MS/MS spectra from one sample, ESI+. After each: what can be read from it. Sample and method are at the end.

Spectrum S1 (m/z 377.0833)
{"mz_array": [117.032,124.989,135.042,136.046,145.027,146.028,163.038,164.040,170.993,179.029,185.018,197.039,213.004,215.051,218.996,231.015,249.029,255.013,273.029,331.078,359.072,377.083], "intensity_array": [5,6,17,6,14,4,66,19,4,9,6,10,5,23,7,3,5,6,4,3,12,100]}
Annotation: [M+Na]+ of C16H18O9. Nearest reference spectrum Chlorogenic Acid, c1(C=CC(=O)OC2CC(O)(C(=O)O)CC(O)C2O)ccc(O)c(O)c1; the fit is partial, so an isomer is as likely. Could also be Cryptochlorogenic acid (O=C(C=Cc1ccc(O)c(O)c1)OC1C(O)CC(O)(C(=O)O)CC1O). Class: Organic oxygen compounds > Organooxygen compounds. RT = 2.3 min.
Peaks:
- m/z 117.032 C8H5O+
- m/z 135.042 C8H7O2+
- m/z 145.027 C9H5O2+
- m/z 163.038 C9H7O3+
- m/z 179.029 C7H8NaO4+
- m/z 185.018 C9H6NaO3+
- m/z 197.039 C7H10NaO5+
- m/z 377.083 C16H18NaO9+ precursor

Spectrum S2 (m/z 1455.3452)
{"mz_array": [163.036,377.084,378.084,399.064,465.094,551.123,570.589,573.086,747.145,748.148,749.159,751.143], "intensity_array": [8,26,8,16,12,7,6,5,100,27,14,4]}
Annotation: No annotation. RT = 2.6 min

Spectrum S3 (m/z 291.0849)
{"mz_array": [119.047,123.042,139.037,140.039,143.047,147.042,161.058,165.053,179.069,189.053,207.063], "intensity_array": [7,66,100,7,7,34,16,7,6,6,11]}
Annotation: epicatechin, C15H14O6, [M+H]+, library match (level 2). SMILES Oc1cc(O)c2c(c1)OC(c1ccc(O)c(O)c1)C(O)C2 Could also be 3`,4,4`,5,7-Pentahydroxyflavan (Oc1cc(O)c2c(c1)OC(c1ccc(O)c(O)c1)CC2O). Compound class: Flavonoids. RT = 3.1 min.
Peaks:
- m/z 119.047 C8H7O+
- m/z 139.037 C7H7O3+
- m/z 143.047 C10H7O+
- m/z 147.042 C9H7O2+
- m/z 161.058 C10H9O2+
- m/z 165.053 C9H9O3+
- m/z 179.069 C10H11O3+
- m/z 189.053 C11H9O3+
- m/z 207.063 C11H11O4+

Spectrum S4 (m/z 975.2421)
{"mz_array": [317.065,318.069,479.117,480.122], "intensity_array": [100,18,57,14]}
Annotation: Not annotated. RT = 3.2 min

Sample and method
Source given for the study: food metagenome
MS platform: maXis
Preparation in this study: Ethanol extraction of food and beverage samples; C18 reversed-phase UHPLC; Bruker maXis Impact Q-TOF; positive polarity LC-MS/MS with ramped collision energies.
Extract: ethanol
Method: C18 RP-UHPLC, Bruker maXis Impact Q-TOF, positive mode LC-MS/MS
Material: food and beverage
Project: Global Foodomics dataset 3500
